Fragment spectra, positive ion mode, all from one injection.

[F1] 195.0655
**Large [over 40%]** 195.0655 [C10H11O4+ (precursor)] 177.0547 [C10H9O3+ (H2O lost)]
**Medium [10 to 40%]** 153.0546 [C8H9O3+ (C2H2O lost)] 149.0598 [C9H9O2+ (CH2O2 lost)] 125.0598 [C7H9O2+ (C3H2O2 lost)] 111.0553 107.0491 [C7H7O+ (C3H4O3 lost)]
**Small [up to 10%]** 167.0702 [C9H11O3+ (CO lost)] 136.0760 140.0457 89.0597 151.0867 121.0649 [C8H9O+ (C2H2O3 lost)] 172.9525 179.0818 178.0582 154.0578 131.0494 [C9H7O+ (CH2O2 + H2O lost)] 134.0963 135.0443 [C8H7O2+ (C2H4O2 lost)] 55.0183 [C3H3O+] 150.0915
Likely formula C10H10O4 ([M+H]+, ion C10H11O4+). (p = 0.96). RT = 1.0 min

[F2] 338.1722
**Large [over 40%]** 129.1024 [C6H13N2O+]
**Medium [10 to 40%]** 72.0810 [C4H10N+] 182.0814 [C9H12NO3+] 120.0808 [C8H10N+] 136.0757 [C8H10NO+] 221.1287 [C12H17N2O2+] 165.0546 [C9H9O3+] 157.0971 [C7H13N2O2+] 86.0965 [C5H12N+]
**Small [up to 10%]** 166.0867 [C9H12NO2+] 70.0653 [C4H8N+] 84.0808 [C5H10N+] 130.0653 [C9H8N+] 89.0357 188.0703 [C11H10NO2+] 130.1056 183.0851 74.0602 [C3H8NO+] 151.0390 [C8H7O3+] 227.0633 188.0557 [C7H10NO5+] 246.9537
Likely formula C16H23N3O5 ([M+H]+, ion C16H24N3O5+). (p = 0.98). RT = 1.1 min.
Chance of each structure for C16H23N3O5 [M+H]+: Gly-Val-Tyr, CC(C)C(NC(=O)CN)C(=O)NC(Cc1ccc(O)cc1)C(=O)O (0.19) | Val-Gly-Tyr, CC(C)C(N)C(=O)NCC(=O)NC(Cc1ccc(O)cc1)C(=O)O (0.04) | not listed (0.77)

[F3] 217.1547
**Large [over 40%]** 200.1284 [C10H18NO3+ (NH3 lost)] 101.0709 [C4H9N2O+]
**Medium [10 to 40%]** 72.0809 [C4H10N+] 172.9524 125.0235 154.1229 [C9H16NO+ (CH5NO2 lost)] 172.9429 86.0966 [C5H12N+] 87.0440 [C4H7O2+] 97.0647 [C6H9O+] 154.9419 71.0858 [C5H11+] 86.0601 [C4H8NO+] 158.0810 [C7H12NO3+ (C3H9N lost)] 199.1443 [C10H19N2O2+ (H2O lost)] 155.0701 99.0804 [C6H11O+] 60.0448 [C2H6NO+]
**Small [up to 10%]** 181.1333 [C10H17N2O+ (2 H2O lost)] 84.0444 [C4H6NO+] 99.0440 [C5H7O2+] 201.1318
Likely formula C10H20N2O3 ([M+H]+, ion C10H21N2O3+). (p = 0.91). RT = 1.1 min.
Chance of each structure for C10H20N2O3 [M+H]+: CCCCCC(=O)NC(CCN)C(=O)O (in silico) (0.19) | not listed (0.81)

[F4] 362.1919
**Large [over 40%]** 86.0965 [C5H12N+] 152.0567 132.1022 [C6H14NO2+] 309.1807 140.0710 [C7H10NO2+]
**Medium [10 to 40%]** 164.1069 [C10H14NO+] 187.1080 [C8H15N2O3+] 185.0923 [C8H13N2O3+] 200.1284 [C10H18NO3+] 150.0914 [C9H12NO+] 74.0602 [C3H8NO+] 203.1029 [C8H15N2O4+] 72.0810 [C4H10N+] 84.0444 [C4H6NO+] 233.1492 [C10H21N2O4+] 102.0549 [C4H8NO2+] 231.0980 [C9H15N2O5+] 186.1124 [C9H16NO3+] 310.1838 167.0815 [C8H11N2O2+]
**Small [up to 10%]** 327.1910 325.1754
Likely formula C15H27N3O7 ([M+H]+, ion C15H28N3O7+). (p = 0.95). RT = 1.1 min

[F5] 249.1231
**Large [over 40%]** 231.1127 [C13H15N2O2+ (H2O lost)] 249.1228 [C13H17N2O3+ (precursor)] 232.0970 [C13H14NO3+ (NH3 lost)]
**Medium [10 to 40%]** 158.0964 [C11H12N+ (C2H5NO3 lost)] 232.1166 162.1026 172.0758 [C11H10NO+ (C2H7NO2 lost)] 144.0807 [C10H10N+] 214.0866 [C13H12NO2+ (H2O + NH3 lost)] 137.0600 [C8H9O2+] 81.0336 [C5H5O+] 86.0965 [C5H12N+] 204.1021 [C12H14NO2+ (CH3NO lost)] 168.0809 [C12H10N+ (CH7NO3 lost)] 226.9230 95.0491 [C6H7O+] 84.9598 113.0709 [C5H9N2O+] 83.0493 [C5H7O+]
**Small [up to 10%]** 155.0700 [C8H11O3+ (C5H6N2 lost)] 99.0440 [C5H7O2+] 84.0810 [C5H10N+]
The ion is C13H17N2O3+. (p = 0.97). RT = 1.2 min

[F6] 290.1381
**Large [over 40%]** 290.1382 [C16H20NO4+ (precursor)]
**Medium [10 to 40%]** 272.1276 [C16H18NO3+ (H2O lost)] 70.0654 [C4H8N+]
**Small [up to 10%]** 144.1019 [C7H14NO2+] 86.0966 [C5H12N+] 81.0335 [C5H5O+] 72.0810 [C4H10N+] 274.1069 [C15H16NO4+ (CH4 lost)] 159.0277 268.8913 166.0860 [C9H12NO2+] 71.0493 [C4H7O+] 248.9006 272.0915 123.0438 [C7H7O2+] 128.0953 260.8405 101.0596 [C5H9O2+] 281.2210 223.9939 157.1980 245.1285
Ion formula probably C16H20NO4+. (p = 0.74). RT = 1.4 min

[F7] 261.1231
**Large [over 40%]** 70.0654 [C4H8N+] 136.0759 [C8H10NO+] 261.1229 [C14H17N2O3+ (precursor)]
**Medium [10 to 40%]** 107.0492 [C7H7O+] 155.0816 [C7H11N2O2+] 86.0965 233.1284 [C13H17N2O2+ (CO lost)] 239.0224
**Small [up to 10%]** 164.9206 154.0734 132.0294 132.1023 164.9302 120.0809 137.0793 84.0444 188.1071 [C12H14NO+ (C2H3NO2 lost)] 95.0492 197.1285 147.0443 [C9H7O2+] 98.9844 153.0910
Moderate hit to cyclo(tyrosyl-prolyl), O=C1C(Cc2ccc(O)cc2)N=C(O)C2CCCN12; C14H16N2O3 as [M+H]+. The formula is firmer than the structure. Belongs to Organic acids and derivatives / Carboxylic acids and derivatives. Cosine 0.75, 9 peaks. RT = 1.5 min

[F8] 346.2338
**Large [over 40%]** 86.0965 [C5H12N+]
**Medium [10 to 40%]** 199.1810 [C11H23N2O+] 136.0620 227.1754 [C12H23N2O2+]
**Small [up to 10%]** 215.1390 [C10H19N2O3+] 116.0709 [C5H10NO2+] 328.2224 [C16H30N3O4+ (H2O lost)] 203.1216 233.1488 [C10H21N2O4+] 200.1842 72.0811 [C4H10N+]
Likely formula C16H31N3O5 ([M+H]+, ion C16H32N3O5+). Class: Polypeptides. (p = 0.95). RT = 1.6 min

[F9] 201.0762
**Large [over 40%]** 99.0440 [C5H7O2+] 141.0548 [C7H9O3+ (C2H4O2 lost)] 183.0654 [C9H11O4+ (H2O lost)] 183.1017
**Medium [10 to 40%]** 165.0546 [C9H9O3+ (2 H2O lost)] 165.0911 137.0599 [C8H9O2+ (CH2O2 + H2O lost)] 131.9746 155.1066 137.0963 127.0755 [C7H11O2+ (C2H2O3 lost)] 125.0598 [C7H9O2+ (C2H4O3 lost)] 123.0805 [C8H11O+ (CH2O4 lost)] 113.0598 [C6H9O2+ (C3H4O3 lost)] 81.0699 [C6H9+] 95.0854 [C7H11+] 132.9697 71.0494 [C4H7O+] 97.0648 [C6H9O+] 141.0913 123.0441 [C7H7O2+ (C2H6O3 lost)] 109.0649 [C7H9O+ (C2H4O4 lost)]
Likely formula C9H12O5 ([M+H]+, ion C9H13O5+). (p = 0.91). RT = 1.7 min

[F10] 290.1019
**Large [over 40%]** 290.1019 [C15H16NO5+ (precursor)] 231.0651 [C13H11O4+ (C2H5NO lost)]
**Medium [10 to 40%]** 272.0916 [C15H14NO4+ (H2O lost)] 273.0755 [C15H13O5+ (NH3 lost)] 108.0443 [C6H6NO+] 130.0501 [C5H8NO3+] 230.0811 [C13H12NO3+ (C2H4O2 lost)] 130.0865
**Small [up to 10%]** 165.0547 [C9H9O3+] 213.0546 [C13H9O3+ (C2H7NO2 lost)] 126.0550 [C6H8NO2+] 203.0704 [C12H11O3+ (C3H5NO2 lost)] 139.0390 [C7H7O3+] 84.0808 [C5H10N+] 123.0442 [C7H7O2+] 72.0809 [C4H10N+] 81.0337 [C5H5O+] 248.9007 70.0654 [C4H8N+] 116.0711 [C5H10NO2+] 84.0442 [C4H6NO+] 227.0698 [C14H11O3+ (CH5NO2 lost)]
The ion is C15H16NO5+. May be an in-source fragment. (p = 0.99). RT = 1.8 min

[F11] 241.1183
**Large [over 40%]** 134.0966 [C9H12N+] 197.1288 [C10H17N2O2+ (CO2 lost)]
**Medium [10 to 40%]** 84.0808 [C5H10N+] 130.0865 [C6H12NO2+]
**Small [up to 10%]** 198.1133 [C10H16NO3+ (HNCO lost)] 179.0707 [C10H11O3+ (CH6N2O lost)] 223.0969 86.0967 [C5H12N+] 224.0918 [C11H14NO4+ (NH3 lost)] 241.1181 [C11H17N2O4+ (precursor)] 213.1240 [C10H17N2O3+ (CO lost)] 135.1001 165.0547 [C9H9O3+ (C2H8N2O lost)] 196.0974 [C10H14NO3+ (CH3NO lost)] 71.0495 [C4H7O+] 195.1136 [C10H15N2O2+ (CH2O2 lost)] 84.0445 [C4H6NO+] 198.1328 139.0397 [C7H7O3+] 167.0706 [C9H11O3+ (C2H6N2O lost)] 197.0811 [C10H13O4+ (CH4N2 lost)] 151.0757 [C9H11O2+ (C2H6N2O2 lost)]
Likely formula C11H16N2O4 ([M+H]+, ion C11H17N2O4+). (p = 0.85). RT = 1.8 min.
Chance of each structure for C11H16N2O4 [M+H]+: NC(CCCCn1cccc1C(=O)O)C(=O)O (in silico) (0.12) | not listed (0.88)

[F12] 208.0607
**Large [over 40%]** 162.0549 [C9H8NO2+ (CH2O2 lost)]
**Medium [10 to 40%]** 208.0605 [C10H10NO4+ (precursor)] 163.0582
Likely formula C10H9NO4 ([M+H]+, ion C10H10NO4+). (p = 0.90). RT = 1.8 min

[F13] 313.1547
**Large [over 40%]** 313.1545 [C18H21N2O3+ (precursor)]
**Medium [10 to 40%]** 166.0863 [C9H12NO2+] 267.1488 [C17H19N2O+ (CH2O2 lost)]
**Small [up to 10%]** 120.0810 [C8H10N+] 149.0597 [C9H9O2+] 121.0888 [C8H11N+•] 278.1021 236.0917 70.0654 [C4H8N+] 167.0894 84.0808 [C5H10N+] 86.0965 [C5H12N+] 260.0913 269.1654 [C17H21N2O+ (CO2 lost)] 196.0972 [C10H14NO3+] 268.1533 116.0708 [C5H10NO2+] 148.0760 [C9H10NO+] 145.0496 85.0284 [C4H5O2+] 208.0960 [C11H14NO3+] 72.0810 [C4H10N+]
Likely formula C18H20N2O3 ([M+H]+, ion C18H21N2O3+). (p = 0.85). RT = 1.8 min.
Chance of each structure for C18H20N2O3 [M+H]+: Phe-Phe, NC(Cc1ccccc1)C(=O)NC(Cc1ccccc1)C(=O)O (0.30) | not listed (0.70)

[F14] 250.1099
**Large [over 40%]** 122.0271 [C3H8NO2S+] 164.0375 [C5H10NO3S+ (C5H10O lost)]
**Medium [10 to 40%]** 86.0965 [C5H12N+] 69.0702 [C5H9+] 118.0323 [C4H8NOS+]
**Small [up to 10%]** 233.0919 146.0271 [C5H8NO2S+] 76.0218 [C2H6NS+] 165.0410 129.1025 250.1073 204.0661 72.0810 [C4H10N+]
Likely formula C10H19NO4S ([M+H]+, ion C10H20NO4S+). Class: Carboxylic acids and derivatives. (p = 0.96). RT = 1.9 min.
Chance of each structure for C10H19NO4S [M+H]+: N-acetylfelinine*, CC(=O)NC(CSC(C)(C)CCO)C(=O)O (0.17) | CC(=O)NC(CSCCC(C)(C)O)C(=O)O (0.04) | not listed (0.79)

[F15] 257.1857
**Large [over 40%]** 98.0964 [C6H12N+] 257.1858 [C13H25N2O3+ (precursor)]
**Medium [10 to 40%]** 100.1121 [C6H14N+]
**Small [up to 10%]** 99.0999 86.0965 [C5H12N+]
Likely formula C13H24N2O3 ([M+H]+, ion C13H25N2O3+). Class: Carboxylic acids and derivatives. (p = 0.95). RT = 2.0 min

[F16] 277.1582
**Large [over 40%]** 118.0685 [C5H12NS+] 70.0654 [C4H8N+]
**Medium [10 to 40%]** 277.1562 [C12H25N2O3S+ (precursor)]
**Small [up to 10%]** 119.0719 86.0964 [C5H12N+] 61.0110 [C2H5S+] 84.0807 [C5H10N+]
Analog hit: Met-Leu | CSCCC(N)C(=O)NC(CC(C)C)C(=O)O | [M+H]+ | delta +14.0157 | +CH2. Ion C12H25N2O3S+, neutral C12H24N2O3S. The scaffold is a hypothesis. RT = 2.1 min

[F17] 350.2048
**Large [over 40%]** 350.2051 [C16H29N3NaO4+ (precursor)] 86.0964 [C5H12N+]
**Medium [10 to 40%]** 70.0654 [C4H8N+] 253.1519 [C11H22N2NaO3+ (C5H7NO lost)] 143.1180 [C7H15N2O+] 207.1130 [C11H15N2O2+] 182.0814 [C9H12NO3+] 84.0808 [C5H10N+] 138.0527 [C5H9NNaO2+] 116.0706 [C5H10NO2+] 72.0810 [C4H10N+] 81.0337 [C5H5O+] 136.0761 [C8H10NO+] 120.0809 [C8H10N+] 129.1023 [C6H13N2O+] 171.1126 [C8H15N2O2+]
**Small [up to 10%]** 239.1024 [C11H15N2O4+] 165.0552 [C9H9O3+] 84.0444 [C4H6NO+] 201.1239 [C9H17N2O3+] 173.1286 [C8H17N2O2+] 110.0714 [C5H8N3+]
Likely formula C16H29N3O4 ([M+Na]+, ion C16H29N3NaO4+). (p = 0.92). RT = 2.1 min

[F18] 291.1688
**Large [over 40%]** 98.0964 [C6H12N+]
**Medium [10 to 40%]** 291.1700 [C16H23N2O3+ (precursor)] 70.0653 [C4H8N+]
**Small [up to 10%]** 86.0964 [C5H12N+] 99.0998 112.0870 237.1484 [C14H21O3+ (C2H2N2 lost)] 274.1069 84.0808 [C5H10N+] 180.1020 [C10H14NO2+]
Likely formula C16H22N2O3 ([M+H]+, ion C16H23N2O3+). (p = 0.92). RT = 2.3 min.
Chance of each structure for C16H22N2O3 [M+H]+: CN1CCCCC1C(=O)NC(Cc1ccccc1)C(=O)O (0.05) | 2-(azepane-2-carbonylamino)-3-phenylpropanoic acid, O=C(O)C(Cc1ccccc1)NC(=O)C1CCCCCN1 (0.05) | not listed (0.90)

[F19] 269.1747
**Large [over 40%]** 269.1743 [C15H25O4+ (precursor)] 233.1535 [C15H21O2+ (2 H2O lost)]
**Medium [10 to 40%]** 251.1640 [C15H23O3+ (H2O lost)] 179.1068 135.0806 [C9H11O+] 81.0700 [C6H9+] 133.1014 [C10H13+] 191.1432 [C13H19O+ (C2H6O3 lost)] 193.1229 [C12H17O2+ (C3H8O2 lost)] 107.0856 [C8H11+] 151.1118 [C10H15O+] 215.1431 [C15H19O+ (3 H2O lost)] 95.0855 [C7H11+] 93.0699 [C7H9+] 173.1327 [C13H17+ (C2H8O4 lost)] 109.1012 [C8H13+] 175.1120 [C12H15O+ (C3H10O3 lost)] 187.1482 [C14H19+ (CH6O4 lost)] 205.1588 [C14H21O+ (CH2O2 + H2O lost)] 147.1170 [C11H15+] 149.0962 [C10H13O+] 105.0698 [C8H9+]
Level 3: related to the [M+H-H2O]+ ion of Dihydroartemisinin, CC1CCC2C(C)C(O)OC3OC4(C)CCC1C32OO4, with +H2 (+2.0157 Da). That gives C15H25O4+. The link is tentative. RT = 2.3 min

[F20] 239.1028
**Large [over 40%]** 222.0759 [C11H12NO4+ (NH3 lost)]
**Medium [10 to 40%]** 164.1069 [C10H14NO+ (CHNO3 lost)] 175.1230 194.0813 [C10H12NO3+ (CH3NO lost)] 148.1120 [C10H14N+ (CHNO4 lost)] 122.0601 [C7H8NO+] 211.1439 101.0597 [C5H9O2+] 192.1019 82.0652 [C5H8N+] 120.0809 [C8H10N+] 223.0792 89.0598 [C4H9O2+] 239.1023 [C11H15N2O4+ (precursor)] 94.0651 [C6H8N+] 166.0861 [C9H12NO2+ (C2H3NO2 lost)] 84.0809 [C5H10N+]
**Small [up to 10%]** 146.0964 [C10H12N+ (CH3NO4 lost)] 163.0752 [C10H11O2+ (CH4N2O2 lost)] 159.0441 [C10H7O2+ (CH8N2O2 lost)] 122.0236 [C6H4NO2+] 148.0758 [C9H10NO+ (C2H5NO3 lost)]
The ion is C11H15N2O4+. (p = 0.99). RT = 2.4 min

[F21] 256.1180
**Large [over 40%]** 164.1070 [C10H14NO+ (C2H4O4 lost)] 137.0600 [C8H9O2+] 133.0650 [C9H9O+] 210.1126 [C11H16NO3+ (CH2O2 lost)]
**Medium [10 to 40%]** 228.1229 [C11H18NO4+ (CO lost)] 192.1021 [C11H14NO2+ (CH2O2 + H2O lost)] 165.0911 [C10H13O2+ (C2H5NO3 lost)] 182.1179 [C10H16NO2+ (C2H2O3 lost)] 238.1072 [C12H16NO4+ (H2O lost)] 122.0601 [C7H8NO+] 148.1121 [C10H14N+] 256.1180 [C12H18NO5+ (precursor)] 146.0966 [C10H12N+] 239.0912 [C12H15O5+ (NH3 lost)] 120.0808 [C8H10N+] 165.1103 105.0699 [C8H9+]
**Small [up to 10%]** 85.0649 [C5H9O+] 82.0652 [C5H8N+] 98.0601 [C5H8NO+] 156.0807 [C11H10N+] 110.0600 [C6H8NO+]
The ion is C12H18NO5+. (p = 0.99). RT = 2.4 min

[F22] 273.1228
**Large [over 40%]** 255.1126 [C15H15N2O2+ (H2O lost)]
**Medium [10 to 40%]** 209.1075 [C14H13N2+ (CH2O2 + H2O lost)] 273.1219 [C15H17N2O3+ (precursor)] 256.1161 114.1278 86.0965 [C5H12N+]
**Small [up to 10%]** 137.0598 [C8H9O2+] 140.0708 [C7H10NO2+] 165.0912 [C10H13O2+] 210.1113 133.0650 [C9H9O+] 112.0756 [C6H10NO+] 72.0809 [C4H10N+] 84.0809 [C5H10N+] 81.0336 [C5H5O+] 70.0654 [C4H8N+] 130.0865 [C6H12NO2+] 116.0706 [C5H10NO2+] 256.0963 [C15H14NO3+ (NH3 lost)]
Likely formula C15H16N2O3 ([M+H]+, ion C15H17N2O3+). (p = 0.73). RT = 2.4 min

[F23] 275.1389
**Large [over 40%]** 112.0758 [C6H10NO+] 140.0708 [C7H10NO2+] 130.0864 [C6H12NO2+] 257.1281 [C15H17N2O2+ (H2O lost)] 84.0808 [C5H10N+]
**Medium [10 to 40%]** 275.1375 [C15H19N2O3+ (precursor)] 101.0597 [C5H9O2+] 257.0919 215.0809 [C12H11N2O2+ (C3H8O lost)] 141.0742 258.1321 223.1333 181.0862 [C10H13O3+ (C5H6N2 lost)] 163.0756 [C10H11O2+]
**Small [up to 10%]** 159.0917 [C10H11N2+] 241.1440 130.0655 [C9H8N+] 70.0654 [C4H8N+] 113.0793 135.0808 [C9H11O+] 111.0444 [C6H7O2+] 81.0337 [C5H5O+]
Likely formula C15H18N2O3 ([M+H]+, ion C15H19N2O3+). (p = 0.91). RT = 2.4 min.
Chance of each structure for C15H18N2O3 [M+H]+: O=C(O)CCCCNCC(=O)c1c[nH]c2ccccc12 (in silico) (0.10) | not listed (0.90)

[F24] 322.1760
**Large [over 40%]** 129.1024 [C6H13N2O+] 124.0759 [C7H10NO+] 120.0809 [C8H10N+]
**Medium [10 to 40%]** 72.0810 [C4H10N+] 166.0863 [C9H12NO2+] 157.0972 [C7H13N2O2+] 86.0965 [C5H12N+] 142.0502 [C6H8NO3+] 70.0654 [C4H8N+] 130.1059 84.0809 [C5H10N+]
**Small [up to 10%]** 114.0553 [C5H8NO2+] 81.0335 [C5H5O+] 84.0444 [C4H6NO+] 116.0708 [C5H10NO2+] 130.0863 [C6H12NO2+] 125.0599 [C7H9O2+] 125.0794 123.0441 [C7H7O2+]
Likely formula C16H23N3O4 ([M+H]+, ion C16H24N3O4+). (p = 0.98). RT = 2.5 min

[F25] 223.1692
**Large [over 40%]** 95.0855 [C7H11+] 81.0700 [C6H9+]
**Medium [10 to 40%]** 107.0855 [C8H11+] 109.1012 [C8H13+] 163.1480 [C12H19+ (C2H4O2 lost)] 123.1169 [C9H15+] 223.1690 [C14H23O2+ (precursor)] 67.0545 [C5H7+] 121.1013 [C9H13+] 93.0698 [C7H9+] 123.0805 [C8H11O+] 155.9748 113.9638 99.0440 [C5H7O2+] 119.0856 [C9H11+] 149.0962 [C10H13O+ (C4H10O lost)]
**Small [up to 10%]** 177.0910 141.9587 178.0867 205.1586 [C14H21O+ (H2O lost)] 187.1487 [C14H19+ (2 H2O lost)] 121.0649 [C8H9O+]
The ion is C14H23O2+. (p = 1.00). RT = 2.5 min

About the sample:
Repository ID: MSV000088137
